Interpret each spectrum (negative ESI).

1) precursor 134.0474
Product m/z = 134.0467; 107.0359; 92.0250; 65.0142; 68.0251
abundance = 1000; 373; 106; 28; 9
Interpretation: C5H5N5, seen as [M-H]-; assigned to Adenine, Nc1nc[nH]c2ncnc1-2. Confidence 0.95. RT = 5.2 min Collision energy 35.
Candidates for C5H5N5 [M-H]-, with the chance of each: Adenine, Nc1nc[nH]c2ncnc1-2 0.95; other 0.05

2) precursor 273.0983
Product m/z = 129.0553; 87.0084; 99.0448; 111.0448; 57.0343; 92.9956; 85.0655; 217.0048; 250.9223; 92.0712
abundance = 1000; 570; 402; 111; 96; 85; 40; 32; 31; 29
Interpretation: Best ion formula, uncertain: C12H17O7-. Confidence 0.82. RT = 5.2 min Collision energy 35.

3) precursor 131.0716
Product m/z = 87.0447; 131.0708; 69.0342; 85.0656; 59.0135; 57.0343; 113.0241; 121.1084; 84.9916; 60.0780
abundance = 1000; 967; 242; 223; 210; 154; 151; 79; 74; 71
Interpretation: Ion formula C6H11O3-; adduct and structure open. Confidence 1.00. RT = 5.3 min Collision energy 35.

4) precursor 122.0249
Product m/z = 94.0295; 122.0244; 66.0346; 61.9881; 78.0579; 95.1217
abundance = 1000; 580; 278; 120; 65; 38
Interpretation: Ion formula C6H4NO2-; adduct and structure open. Confidence 1.00. RT = 5.3 min Collision energy 35.

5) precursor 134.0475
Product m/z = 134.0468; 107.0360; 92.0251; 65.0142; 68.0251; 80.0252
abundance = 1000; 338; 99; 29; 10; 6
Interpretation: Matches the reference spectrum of Adenine. Formula C5H5N5, ion [M-H]-, structure Nc1ncnc2[nH]cnc12. RT = 5.3 min Collision energy 35.

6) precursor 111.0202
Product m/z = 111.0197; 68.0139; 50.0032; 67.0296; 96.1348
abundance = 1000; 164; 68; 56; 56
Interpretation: Ion C4H3N2O2-, likely [M-H]- of C4H4N2O2; structure open. Confidence 0.95. RT = 5.3 min Collision energy 35.
Candidates for C4H4N2O2 [M-H]-, with the chance of each: Uracil, O=c1cc[nH]c(=O)[nH]1 0.30; O=C1C=CC(=NO)N1 0.11; 4-amino-5-methylidene-1,3-oxazol-2-one, C=C1OC(=O)NC1=N 0.04; other 0.55

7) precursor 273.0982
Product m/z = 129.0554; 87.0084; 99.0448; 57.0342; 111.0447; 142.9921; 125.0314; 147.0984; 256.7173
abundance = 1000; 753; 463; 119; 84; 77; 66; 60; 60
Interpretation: Best ion formula, uncertain: C12H17O7-. Confidence 0.82. RT = 5.3 min Collision energy 35.

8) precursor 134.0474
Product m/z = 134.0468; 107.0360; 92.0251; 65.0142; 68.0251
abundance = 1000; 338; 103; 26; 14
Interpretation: C5H5N5, seen as [M-H]-; assigned to Adenine, Nc1nc[nH]c2ncnc1-2. Confidence 0.95. RT = 5.3 min Collision energy 35.
Candidates for C5H5N5 [M-H]-, with the chance of each: Adenine, Nc1nc[nH]c2ncnc1-2 0.95; other 0.05

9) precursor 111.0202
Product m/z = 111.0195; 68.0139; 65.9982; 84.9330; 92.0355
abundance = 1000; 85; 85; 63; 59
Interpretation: Ion C4H3N2O2-, likely [M-H]- of C4H4N2O2; structure open. Confidence 0.97. RT = 5.3 min Collision energy 35.
Candidates for C4H4N2O2 [M-H]-, with the chance of each: Uracil, O=c1cc[nH]c(=O)[nH]1 0.34; 4-hydroxy-1H-pyrimidin-6-one, O=c1cc(O)nc[nH]1 0.07; Cellocidin, NC(=O)C#CC(N)=O 0.04; other 0.55

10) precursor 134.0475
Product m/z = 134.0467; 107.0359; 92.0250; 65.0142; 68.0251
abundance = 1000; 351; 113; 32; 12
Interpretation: C5H5N5, seen as [M-H]-; assigned to Adenine, Nc1nc[nH]c2ncnc1-2. Confidence 0.95. RT = 5.4 min Collision energy 35.
Candidates for C5H5N5 [M-H]-, with the chance of each: Adenine, Nc1nc[nH]c2ncnc1-2 0.95; other 0.05

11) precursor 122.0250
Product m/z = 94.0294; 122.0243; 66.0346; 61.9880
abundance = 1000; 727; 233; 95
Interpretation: Ion C6H4NO2-, likely [M-H]- of C6H5NO2; structure open. Confidence 0.99. RT = 5.4 min Collision energy 35.
Candidates for C6H5NO2 [M-H]-, with the chance of each: 1H-pyrrole-2,5-dicarbaldehyde, O=Cc1ccc(C=O)[nH]1 0.11; 1H-pyrrole-2,4-dicarbaldehyde, O=Cc1c[nH]c(C=O)c1 0.11; 1H-pyrrole-2,3-dicarbaldehyde, O=Cc1cc[nH]c1C=O 0.04; other 0.74

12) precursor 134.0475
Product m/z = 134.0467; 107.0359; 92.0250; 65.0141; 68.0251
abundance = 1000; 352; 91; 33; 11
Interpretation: C5H5N5, seen as [M-H]-; assigned to Adenine, Nc1nc[nH]c2ncnc1-2. Confidence 0.95. RT = 5.4 min Collision energy 35.
Candidates for C5H5N5 [M-H]-, with the chance of each: Adenine, Nc1nc[nH]c2ncnc1-2 0.95; other 0.05

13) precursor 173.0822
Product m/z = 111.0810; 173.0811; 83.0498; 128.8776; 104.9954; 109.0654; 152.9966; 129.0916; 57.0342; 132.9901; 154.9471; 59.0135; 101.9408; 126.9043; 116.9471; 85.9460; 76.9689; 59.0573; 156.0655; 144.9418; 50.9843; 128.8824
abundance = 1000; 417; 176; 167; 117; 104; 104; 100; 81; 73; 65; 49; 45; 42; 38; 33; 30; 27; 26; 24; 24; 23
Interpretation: Ion C8H13O4-, likely [M-H]- of C8H14O4; structure open. Likely class: Fatty Acyls. Confidence 0.99. RT = 5.5 min Collision energy 35.
Candidates for C8H14O4 [M-H]-, with the chance of each: Suberic acid, O=C(O)CCCCCCC(=O)O 0.44; other 0.56

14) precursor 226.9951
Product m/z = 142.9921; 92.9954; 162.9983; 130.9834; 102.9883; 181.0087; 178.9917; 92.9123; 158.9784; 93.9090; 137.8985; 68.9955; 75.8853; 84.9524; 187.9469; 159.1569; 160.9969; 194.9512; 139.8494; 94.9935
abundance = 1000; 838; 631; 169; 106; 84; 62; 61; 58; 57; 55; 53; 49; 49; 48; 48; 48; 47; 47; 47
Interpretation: Ion formula C5H2F7O2-; adduct and structure open. Confidence 0.99. RT = 5.5 min Collision energy 35.

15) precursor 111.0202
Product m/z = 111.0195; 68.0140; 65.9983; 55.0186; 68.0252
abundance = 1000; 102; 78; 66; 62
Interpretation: Ion C4H3N2O2-, likely [M-H]- of C4H4N2O2; structure open. Confidence 0.97. RT = 5.5 min Collision energy 35.
Candidates for C4H4N2O2 [M-H]-, with the chance of each: Uracil, O=c1cc[nH]c(=O)[nH]1 0.34; 4-hydroxy-1H-pyrimidin-6-one, O=c1cc(O)nc[nH]1 0.06; Cellocidin, NC(=O)C#CC(N)=O 0.06; other 0.54

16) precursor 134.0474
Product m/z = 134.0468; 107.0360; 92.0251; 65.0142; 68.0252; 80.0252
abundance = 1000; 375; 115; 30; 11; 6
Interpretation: Adenine, C5H5N5, [M-H]-, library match (level 2). SMILES [nH]1cnc2c(N)ncnc12. RT = 5.5 min Collision energy 35.

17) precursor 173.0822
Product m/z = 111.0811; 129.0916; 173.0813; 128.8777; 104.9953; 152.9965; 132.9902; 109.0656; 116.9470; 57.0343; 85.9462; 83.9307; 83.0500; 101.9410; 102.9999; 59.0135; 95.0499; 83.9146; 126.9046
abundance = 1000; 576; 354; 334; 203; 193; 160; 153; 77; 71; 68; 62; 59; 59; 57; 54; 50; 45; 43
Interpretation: Ion C8H13O4-, likely [M-H]- of C8H14O4; structure open. Confidence 0.99. RT = 5.5 min Collision energy 35.
Candidates for C8H14O4 [M-H]-, with the chance of each: Suberic acid, O=C(O)CCCCCCC(=O)O 0.43; other 0.57

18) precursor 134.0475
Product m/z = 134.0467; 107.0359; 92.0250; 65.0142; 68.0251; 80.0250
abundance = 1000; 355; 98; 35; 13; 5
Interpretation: [M-H]-, C5H5N5, Nc1ncnc2[nH]cnc12, Adenine [level 2]. RT = 5.5 min Collision energy 35.

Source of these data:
Organism or sample type: Homo sapiens
Mass spectrometer: Thermo Orbitrap Fusion Lumos Tribrid
Run details: material: pre-infusion CD19 CAR-T cells; clinical group: leukemia; method: reversed-phase negative mode; sample source: CAR-T cells; outcome: Short term responders
Data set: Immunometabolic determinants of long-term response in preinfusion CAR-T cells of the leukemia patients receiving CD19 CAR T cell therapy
